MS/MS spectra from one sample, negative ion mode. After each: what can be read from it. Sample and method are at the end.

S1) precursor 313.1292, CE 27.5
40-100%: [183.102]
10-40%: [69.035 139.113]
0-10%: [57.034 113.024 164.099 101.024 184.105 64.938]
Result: Best ion formula, uncertain: C15H21O7-. Confidence 0.86.
Fragment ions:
- 183.102: C10H15O3-
- 139.113: C9H15O-
- 113.024: C5H5O3-
- 69.035: C4H5O-
- 57.034: C3H5O-

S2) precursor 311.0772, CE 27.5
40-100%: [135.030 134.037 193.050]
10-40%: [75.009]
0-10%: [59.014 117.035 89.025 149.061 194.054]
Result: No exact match. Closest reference: feruloyl malate, COc1cc(C=CC(=O)OC(CC(=O)O)C(=O)O)ccc1O ([M-H]- 309.0616), shifted by +2.0157 (+H2). That gives C14H16O8 ([M-H]-). Suggests two more hydrogens (a reduced form). Treat the relationship as a lead only.
Fragment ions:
- 193.050: C10H9O4-
- 149.061: C9H9O2-
- 135.030: C4H7O5-
- 134.037: C8H6O2-•
- 117.035: C8H5O-
- 75.009: C2H3O3-

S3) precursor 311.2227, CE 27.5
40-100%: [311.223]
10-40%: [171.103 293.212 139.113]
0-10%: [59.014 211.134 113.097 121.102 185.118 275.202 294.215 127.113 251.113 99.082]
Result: The ion is C18H31O4-. Class: Fatty Acyls. Confidence 1.00.
Fragment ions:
- 311.223: precursor
- 293.212: C18H29O3- (H2O lost)
- 275.202: C18H27O2- (2 H2O lost)
- 211.134: C12H19O3-
- 185.118: C10H17O3-
- 171.103: C9H15O3-
- 139.113: C9H15O-
- 127.113: C8H15O-
- 121.102: C9H13-
- 113.097: C7H13O-
- 99.082: C6H11O-
- 59.014: C2H3O2-

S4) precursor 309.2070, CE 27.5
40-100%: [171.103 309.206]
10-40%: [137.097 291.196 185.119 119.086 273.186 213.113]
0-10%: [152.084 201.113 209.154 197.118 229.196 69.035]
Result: The ion is C18H29O4-. Confidence 1.00.
Fragment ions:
- 309.206: precursor
- 273.186: C18H25O2- (2 H2O lost)
- 229.196: C17H25- (CH4O4 lost)
- 213.113: C11H17O4- (C7H12 lost)
- 201.113: C10H17O4-
- 185.119: C10H17O3-
- 171.103: C9H15O3-
- 137.097: C9H13O-
- 119.086: C9H11-
- 69.035: C4H5O-

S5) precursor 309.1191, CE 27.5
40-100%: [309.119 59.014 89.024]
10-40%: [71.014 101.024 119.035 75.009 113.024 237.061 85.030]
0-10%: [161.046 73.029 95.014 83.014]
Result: Likely formula C12H22O9 ([M-H]-, ion C12H21O9-). Confidence 0.98.
Fragment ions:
- 309.119: precursor
- 237.061: C8H13O8- (C4H8O lost)
- 161.046: C6H9O5-
- 119.035: C4H7O4-
- 113.024: C5H5O3-
- 101.024: C4H5O3-
- 89.024: C3H5O3-
- 85.030: C4H5O2-
- 75.009: C2H3O3-
- 73.029: C3H5O2-
- 71.014: C3H3O2-
- 59.014: C2H3O2-

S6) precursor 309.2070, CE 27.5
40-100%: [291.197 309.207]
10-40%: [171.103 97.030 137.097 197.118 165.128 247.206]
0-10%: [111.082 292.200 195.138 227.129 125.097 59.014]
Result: The ion is C18H29O4-. Confidence 1.00.
Fragment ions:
- 309.207: precursor
- 291.197: C18H27O3- (H2O lost)
- 247.206: C17H27O- (CH2O3 lost)
- 227.129: C12H19O4- (C6H10 lost)
- 197.118: C11H17O3-
- 171.103: C9H15O3-
- 165.128: C11H17O-
- 137.097: C9H13O-
- 125.097: C8H13O-
- 111.082: C7H11O-
- 97.030: C5H5O2-
- 59.014: C2H3O2-

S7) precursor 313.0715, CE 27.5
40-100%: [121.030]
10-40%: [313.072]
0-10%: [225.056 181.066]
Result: Likely formula C17H14O6 ([M-H]-, ion C17H13O6-). Confidence 0.98.
Fragment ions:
- 313.072: precursor
- 225.056: C14H9O3- (C3H4O3 lost)
- 181.066: C13H9O-
- 121.030: C7H5O2-

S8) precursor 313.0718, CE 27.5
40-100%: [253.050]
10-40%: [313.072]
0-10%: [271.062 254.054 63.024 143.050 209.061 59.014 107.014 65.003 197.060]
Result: [M-H]-, C17H14O6, CC(=O)OC1C(=O)c2c(O)cc(O)cc2OC1c1ccccc1, [(2S,3S)-5,7-dihydroxy-4-oxo-2-phenyl-2,3-dihydrochromen-3-yl] acetate [level 2] Stereochemistry is not determined.
Fragment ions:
- 313.072: precursor
- 271.062: C15H11O5- (C2H2O lost)
- 253.050: C15H9O4- (*C1C(=O)c2c(O)cc(O)cc2OC1c1ccccc1)
- 209.061: C14H9O2-
- 197.060: C13H9O2-
- 143.050: C10H7O-
- 65.003: C4HO-
- 63.024: C5H3-
- 59.014: C2H3O2- acetate or sugar cross-ring ion

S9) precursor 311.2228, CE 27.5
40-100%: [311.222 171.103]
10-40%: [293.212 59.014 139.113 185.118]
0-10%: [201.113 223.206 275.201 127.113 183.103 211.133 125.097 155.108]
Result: The ion is C18H31O4-. Confidence 1.00.
Fragment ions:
- 311.222: precursor
- 293.212: C18H29O3- (H2O lost)
- 223.206: C15H27O- (C3H4O3 lost)
- 201.113: C10H17O4-
- 185.118: C10H17O3-
- 183.103: C10H15O3-
- 171.103: C9H15O3-
- 155.108: C9H15O2-
- 139.113: C9H15O-
- 127.113: C8H15O-
- 125.097: C8H13O-
- 59.014: C2H3O2-

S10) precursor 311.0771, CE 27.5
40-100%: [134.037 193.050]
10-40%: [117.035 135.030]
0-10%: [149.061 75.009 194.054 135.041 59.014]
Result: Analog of feruloyl malate (COc1cc(C=CC(=O)OC(CC(=O)O)C(=O)O)ccc1O); mass difference +2.0157, +H2. So [M-H]- of C14H16O8. Most simply two more hydrogens (a reduced form), position undetermined. The formula is firmer than the structure.
Fragment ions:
- 193.050: C10H9O4-
- 149.061: C9H9O2-
- 135.030: C4H7O5-
- 134.037: C8H6O2-•
- 117.035: C8H5O-
- 75.009: C2H3O3-

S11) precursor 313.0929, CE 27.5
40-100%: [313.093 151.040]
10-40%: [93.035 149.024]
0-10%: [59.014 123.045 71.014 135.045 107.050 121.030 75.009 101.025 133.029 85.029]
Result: Likely formula C14H18O8 ([M-H]-, ion C14H17O8-). Confidence 0.98.
Fragment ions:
- 313.093: precursor
- 151.040: C8H7O3-
- 149.024: C8H5O3-
- 135.045: C8H7O2-
- 133.029: C8H5O2-
- 123.045: C7H7O2-
- 121.030: C7H5O2-
- 107.050: C7H7O-
- 101.025: C4H5O3-
- 93.035: C6H5O-
- 85.029: C4H5O2-
- 75.009: C2H3O3-
- 71.014: C3H3O2-
- 59.014: C2H3O2-

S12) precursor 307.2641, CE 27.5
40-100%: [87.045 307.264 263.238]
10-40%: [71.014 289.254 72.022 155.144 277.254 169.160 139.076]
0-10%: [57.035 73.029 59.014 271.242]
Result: Likely formula C20H36O2 ([M-H]-, ion C20H35O2-). Confidence 0.99.
Fragment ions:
- 307.264: precursor
- 289.254: C20H33O- (H2O lost)
- 277.254: C19H33O- (CH2O lost)
- 263.238: C18H31O- (C2H4O lost)
- 169.160: C11H21O-
- 155.144: C10H19O-
- 139.076: C8H11O2-
- 87.045: C4H7O2-
- 73.029: C3H5O2-
- 71.014: C3H3O2-
- 59.014: C2H3O2-
- 57.035: C3H5O-

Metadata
Source given for the study: Rosa multiflora
MS platform: Q Exactive
Project: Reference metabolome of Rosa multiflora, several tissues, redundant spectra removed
